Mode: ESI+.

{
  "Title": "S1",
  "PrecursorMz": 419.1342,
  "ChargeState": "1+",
  "ions": [[73.029, 74, "C3H5O2+"], [85.029, 136, "C4H5O2+"], [99.008, 68, "C4H3O3+"], [107.049, 710, "C7H7O+"], [113.023, 93, "C5H5O3+"], [123.044, 999, "C7H7O2+"], [131.034, 60, "C5H7O4+"], [131.049, 56, "C9H7O+"], [133.065, 360, "C9H9O+"], [141.019, 74, "C6H5O4+"], [147.044, 380, "C9H7O2+"], [149.060, 71, "C9H9O2+"], [165.055, 69, "C9H9O3+"], [173.060, 43, "C11H9O2+"], [188.047, 68], [189.055, 52, "C11H9O3+"], [201.055, 44, "C12H9O3+"], [219.066, 46, "C12H11O4+"], [243.101, 298, "C15H15O3+"], [267.102, 90, "C17H15O3+"], [308.105, 547, "C19H16O4+•"], [309.110, 55]]
}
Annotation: C21H23O9+; most likely C21H22O9 as [M+H]+. No structure assigned. Confidence 0.89. It comes off at 4.4 min.
Ranked candidates for C21H22O9 [M+H]+: Equol 7-O-glucuronide, O=C(O)C1OC(Oc2ccc3c(c2)OCC(c2ccc(O)cc2)C3)C(O)C(O)C1O: 0.48; Equol 4'-O-glucuronide, O=C(O)C1OC(Oc2ccc(C3COc4cc(O)ccc4C3)cc2)C(O)C(O)C1O: 0.11; not listed: 0.41

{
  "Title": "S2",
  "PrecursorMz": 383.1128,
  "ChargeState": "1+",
  "ions": [[89.060, 110, "C4H9O2+"], [97.028, 79, "C5H5O2+"], [107.049, 999, "C7H7O+"], [123.044, 433, "C7H7O2+"], [133.065, 216, "C9H9O+"], [133.086, 88], [135.044, 242, "C8H7O2+"], [147.044, 277, "C9H7O2+"], [149.060, 75, "C9H9O2+"], [173.060, 163, "C11H9O2+"], [187.040, 81, "C11H7O3+"], [188.047, 217, "C11H8O3+•"], [199.039, 70, "C12H7O3+"], [201.055, 188, "C12H9O3+"], [203.070, 74, "C12H11O3+"], [217.050, 155, "C12H9O4+"], [219.066, 280, "C12H11O4+"], [227.034, 102, "C13H7O4+"], [255.102, 217, "C16H15O3+"], [263.055, 104, "C13H11O6+"], [308.105, 742, "C19H16O4+•"], [347.092, 124, "C21H15O5+"]]
}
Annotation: Tentative composition C21H19O7+. Confidence 0.69. It comes off at 4.4 min.

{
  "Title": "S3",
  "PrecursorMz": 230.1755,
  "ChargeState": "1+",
  "ions": [[57.070, 18], [67.055, 37], [69.070, 48, "C5H9+"], [81.070, 63, "C6H9+"], [83.086, 79, "C6H11+"], [93.070, 54, "C7H9+"], [95.086, 28], [97.065, 27], [107.086, 37], [109.101, 24], [111.081, 19], [121.101, 34], [149.133, 213, "C11H17+"], [159.117, 37], [166.159, 260, "C11H20N+"], [167.143, 90, "C11H19O+"], [177.128, 19], [184.170, 59, "C11H22NO+"], [194.154, 125, "C12H20NO+"], [195.138, 29], [212.165, 999, "C12H22NO2+"], [213.149, 19]]
}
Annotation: C12H24NO3+; most likely C12H23NO3 as [M+H]+. No structure assigned. Confidence 0.98. It comes off at 5.4 min.
Ranked candidates for C12H23NO3 [M+H]+: 12-amino-12-oxododecanoic acid, NC(=O)CCCCCCCCCCC(=O)O (in silico): 0.21; not listed: 0.79

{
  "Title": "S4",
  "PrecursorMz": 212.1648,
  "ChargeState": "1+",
  "ions": [[67.055, 138, "C5H7+"], [69.070, 241, "C5H9+"], [79.054, 63, "C6H7+"], [81.070, 254, "C6H9+"], [83.086, 322, "C6H11+"], [88.953, 133], [93.070, 271, "C7H9+"], [95.086, 86, "C7H11+"], [97.065, 85, "C6H9O+"], [100.076, 61, "C5H10NO+"], [107.086, 173, "C8H11+"], [111.080, 88, "C7H11O+"], [114.092, 62, "C6H12NO+"], [121.101, 116, "C9H13+"], [135.117, 81, "C10H15+"], [149.133, 588, "C11H17+"], [159.117, 85, "C12H15+"], [166.159, 859, "C11H20N+"], [167.143, 195, "C11H19O+"], [184.170, 145, "C11H22NO+"], [194.154, 255, "C12H20NO+"], [212.165, 999, "C12H22NO2+ (precursor)"]]
}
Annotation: The ion is C12H22NO2+. Confidence 1.00. It comes off at 5.4 min.

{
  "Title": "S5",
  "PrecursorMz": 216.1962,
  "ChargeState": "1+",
  "ions": [[55.055, 186, "C4H7+"], [57.070, 130, "C4H9+"], [67.055, 90, "C5H7+"], [69.070, 261, "C5H9+"], [81.070, 301, "C6H9+"], [83.086, 491, "C6H11+"], [93.070, 144, "C7H9+"], [95.086, 201, "C7H11+"], [97.065, 198, "C6H9O+"], [97.101, 358, "C7H13+"], [107.086, 294, "C8H11+"], [109.101, 136, "C8H13+"], [111.081, 171, "C7H11O+"], [121.101, 219, "C9H13+"], [125.096, 135], [133.930, 84], [135.117, 102, "C10H15+"], [151.941, 105], [163.148, 999, "C12H19+"], [181.159, 496, "C12H21O+"], [198.185, 269, "C12H24NO+"], [216.196, 125, "C12H26NO2+ (precursor)"]]
}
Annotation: The ion is C12H26NO2+. Confidence 1.00. It comes off at 5.5 min.

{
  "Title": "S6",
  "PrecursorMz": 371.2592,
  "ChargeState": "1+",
  "ions": [[81.070, 51, "C6H9+"], [95.086, 49, "C7H11+"], [99.045, 51, "C5H7O2+"], [109.101, 67, "C8H13+"], [123.080, 79, "C8H11O+"], [145.102, 58, "C11H13+"], [147.118, 64, "C11H15+"], [157.101, 64, "C12H13+"], [159.117, 131, "C12H15+"], [171.116, 66, "C13H15+"], [173.066, 42], [185.132, 61, "C14H17+"], [211.150, 56], [239.181, 50], [241.161, 65], [253.163, 46], [253.194, 69], [271.735, 49], [317.227, 86, "C24H29+"], [335.238, 171, "C24H31O+"], [353.249, 496, "C24H33O2+"], [371.259, 999, "C24H35O3+ (precursor)"]]
}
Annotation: The ion is C24H35O3+. Confidence 1.00. It comes off at 7.0 min.

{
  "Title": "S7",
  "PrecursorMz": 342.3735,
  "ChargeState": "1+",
  "ions": [[55.055, 57, "C4H7+"], [57.070, 20, "C4H9+"], [69.070, 52, "C5H9+"], [71.086, 9], [83.086, 143, "C6H11+"], [97.101, 58, "C7H13+"], [156.147, 8], [186.222, 281, "C12H28N+"], [342.374, 999, "C22H48NO+ (precursor)"]]
}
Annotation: The ion is C22H48NO+. Confidence 0.99. It comes off at 7.6 min.

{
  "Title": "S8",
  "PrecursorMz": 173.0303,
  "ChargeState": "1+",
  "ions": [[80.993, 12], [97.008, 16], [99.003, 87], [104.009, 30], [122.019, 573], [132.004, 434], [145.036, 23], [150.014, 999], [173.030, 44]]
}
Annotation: Unknown. It comes off at 8.0 min.

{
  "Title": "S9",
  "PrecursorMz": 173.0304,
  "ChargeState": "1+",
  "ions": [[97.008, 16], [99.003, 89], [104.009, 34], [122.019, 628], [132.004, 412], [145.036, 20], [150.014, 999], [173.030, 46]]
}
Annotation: Unknown. It comes off at 8.3 min.

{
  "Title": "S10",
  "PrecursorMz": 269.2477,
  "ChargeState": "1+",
  "ions": [[57.070, 143, "C4H9+"], [69.070, 577, "C5H9+"], [81.070, 205, "C6H9+"], [83.086, 355, "C6H11+"], [85.065, 131, "C5H9O+"], [95.086, 417, "C7H11+"], [97.101, 175, "C7H13+"], [107.086, 188, "C8H11+"], [109.101, 999, "C8H13+"], [111.117, 227, "C8H15+"], [121.101, 237, "C9H13+"], [123.117, 706, "C9H15+"], [127.112, 228, "C8H15O+"], [135.117, 220, "C10H15+"], [137.132, 419, "C10H17+"], [149.132, 235], [163.149, 159], [177.164, 126], [191.179, 249, "C14H23+"], [228.232, 299], [233.226, 200, "C17H29+"], [269.247, 219, "C17H33O2+ (precursor)"]]
}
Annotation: C17H33O2+; most likely C17H32O2 as [M+H]+. No structure assigned. Confidence 0.86. It comes off at 9.3 min.
Ranked candidates for C17H32O2 [M+H]+: CC(O)CC1C(C)(O)CCC2C(C)(C)CCCC21C: 0.16; not listed: 0.84

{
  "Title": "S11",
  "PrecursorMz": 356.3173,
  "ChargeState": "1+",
  "ions": [[67.055, 192, "C5H7+"], [69.070, 93, "C5H9+"], [81.070, 381, "C6H9+"], [83.086, 91, "C6H11+"], [93.070, 68, "C7H9+"], [95.086, 480, "C7H11+"], [97.101, 114, "C7H13+"], [107.086, 59, "C8H11+"], [109.101, 261, "C8H13+"], [121.101, 72, "C9H13+"], [123.117, 137, "C9H15+"], [135.117, 115, "C10H15+"], [137.133, 99, "C10H17+"], [149.133, 78, "C11H17+"], [173.133, 59, "C13H17+"], [285.256, 58], [292.301, 58, "C20H38N+"], [302.285, 71, "C21H36N+"], [303.268, 179, "C21H35O+"], [320.295, 124, "C21H38NO+"], [321.279, 194, "C21H37O2+"], [338.306, 999, "C21H40NO2+"]]
}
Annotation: Tentative composition C21H42NO3+. Confidence 0.79. It comes off at 9.5 min.

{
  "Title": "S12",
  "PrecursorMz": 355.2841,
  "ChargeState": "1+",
  "ions": [[67.055, 94, "C5H7+"], [69.070, 89, "C5H9+"], [71.086, 62, "C5H11+"], [76.040, 89], [81.070, 208, "C6H9+"], [83.086, 111, "C6H11+"], [93.070, 109, "C7H9+"], [95.086, 232, "C7H11+"], [97.101, 90, "C7H13+"], [107.086, 78, "C8H11+"], [109.101, 90, "C8H13+"], [119.086, 76, "C9H11+"], [121.102, 194, "C9H13+"], [123.117, 61, "C9H15+"], [135.117, 126, "C10H15+"], [149.133, 71, "C11H17+"], [245.228, 90, "C18H29+"], [263.237, 80, "C18H31O+"], [308.899, 62], [319.263, 225], [337.274, 111, "C21H37O3+"], [355.283, 999, "C21H39O4+ (precursor)"]]
}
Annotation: The ion is C21H39O4+. Confidence 1.00. It comes off at 9.8 min.
Ranked candidates for C21H40O5 [M+H-H2O]+: 11-hydroxyhenicosanedioic acid, O=C(O)CCCCCCCCCC(O)CCCCCCCCCC(=O)O: 0.11; not listed: 0.89

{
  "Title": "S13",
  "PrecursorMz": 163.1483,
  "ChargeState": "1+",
  "ions": [[55.055, 27, "C4H7+"], [57.070, 12], [67.055, 135, "C5H7+"], [69.070, 49, "C5H9+"], [79.055, 123, "C6H7+"], [80.948, 10], [81.070, 511, "C6H9+"], [83.086, 70, "C6H11+"], [91.054, 21, "C7H7+"], [93.070, 234, "C7H9+"], [95.049, 12], [95.086, 393, "C7H11+"], [97.101, 18], [105.034, 18], [107.049, 13], [107.086, 413, "C8H11+"], [109.101, 19], [121.101, 489, "C9H13+"], [135.080, 22], [135.117, 76, "C10H15+"], [145.066, 10], [163.148, 999, "C12H19+ (precursor)"]]
}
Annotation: The ion is C12H19+. Confidence 0.99. It comes off at 10.3 min.

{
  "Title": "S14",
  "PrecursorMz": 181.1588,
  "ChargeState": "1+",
  "ions": [[55.055, 217, "C4H7+"], [57.070, 60, "C4H9+"], [67.055, 151, "C5H7+"], [69.070, 167, "C5H9+"], [71.049, 60, "C4H7O+"], [79.054, 74, "C6H7+"], [81.070, 438, "C6H9+"], [83.086, 466, "C6H11+"], [85.065, 77, "C5H9O+"], [93.070, 154, "C7H9+"], [95.086, 272, "C7H11+"], [97.065, 76, "C6H9O+"], [97.101, 198, "C7H13+"], [98.961, 102], [107.086, 261, "C8H11+"], [111.081, 119, "C7H11O+"], [116.972, 691], [121.101, 338, "C9H13+"], [139.988, 391], [140.068, 118], [163.148, 735, "C12H19+"], [181.159, 999, "C12H21O+ (precursor)"]]
}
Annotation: The ion is C12H21O+. Confidence 1.00. It comes off at 10.3 min.

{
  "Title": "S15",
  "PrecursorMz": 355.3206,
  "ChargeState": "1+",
  "ions": [[55.055, 206, "C4H7+"], [57.070, 285, "C4H9+"], [67.055, 311, "C5H7+"], [69.070, 483, "C5H9+"], [71.086, 189, "C5H11+"], [81.070, 756, "C6H9+"], [83.086, 720, "C6H11+"], [85.101, 75, "C6H13+"], [95.086, 999, "C7H11+"], [97.101, 752, "C7H13+"], [109.101, 762, "C8H13+"], [111.117, 405, "C8H15+"], [121.101, 76, "C9H13+"], [123.117, 330, "C9H15+"], [125.132, 98, "C9H17+"], [135.117, 145, "C10H15+"], [137.133, 133, "C10H17+"], [149.133, 77, "C11H17+"], [151.148, 75, "C11H19+"], [301.290, 171], [319.300, 344, "C22H39O+"], [355.322, 132, "C22H43O3+ (precursor)"]]
}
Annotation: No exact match. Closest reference: FA 22:1 ([M+H]+ 339.3258), shifted by +15.9949 (+O). 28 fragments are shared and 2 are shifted. Ion C22H43O3+, neutral C22H42O3. Likely change: an extra oxygen (hydroxylated or oxidized form). It comes off at 10.3 min.

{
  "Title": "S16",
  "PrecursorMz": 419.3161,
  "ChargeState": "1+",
  "ions": [[57.070, 452, "C4H9+"], [71.086, 999, "C5H11+"], [85.101, 647, "C6H13+"], [110.950, 19], [127.149, 21], [149.024, 773, "C8H5O3+"], [163.092, 19], [167.034, 50, "C8H7O4+"], [283.953, 21], [332.877, 22], [384.684, 19]]
}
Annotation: Level 4: C26H42O4 | [M+H]+. It comes off at 10.9 min.

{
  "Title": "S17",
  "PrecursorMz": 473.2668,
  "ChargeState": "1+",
  "ions": [[67.055, 130, "C5H7+"], [81.070, 170, "C6H9+"], [91.054, 174, "C7H7+"], [93.070, 128, "C7H9+"], [95.086, 175, "C7H11+"], [105.070, 165, "C8H9+"], [113.000, 999, "CH6O4P+"], [119.086, 186, "C9H11+"], [121.102, 176, "C9H13+"], [131.086, 128, "C10H11+"], [133.101, 250, "C10H13+"], [169.026, 655, "C4H10O5P+"], [175.148, 135, "C13H19+"], [185.133, 127, "C14H17+"], [187.037, 153, "C4H12O6P+"], [189.165, 146, "C14H21+"], [203.180, 221, "C15H23+"], [259.242, 118, "C19H31+"], [269.226, 358, "C20H29+"], [287.237, 423, "C20H31O+"], [361.274, 231, "C23H37O3+"], [404.202, 136]]
}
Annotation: C24H42O7P+; most likely C24H41O7P as [M+H]+. No structure assigned. Confidence 0.96. It comes off at 12.7 min.
Ranked candidates for C24H41O7P [M+H]+: CCCCCC=CCC=CCC=CCC=CCCCC(=O)OCC(O)COP(=O)(O)OC (in silico): 0.14; CCCCCC=CCC=CCC=CCC=CCCCC(=O)OC(CO)COP(=O)(O)OC (in silico): 0.08; not listed: 0.78

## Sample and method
Species: Mus musculus
MS platform: Q Exactive
Study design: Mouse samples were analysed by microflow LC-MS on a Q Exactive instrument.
Preparation in this study: Microflow LC on a Q Exactive.
This injection: method: microflow LC, Q Exactive
Dataset: 07192021 samples QE data
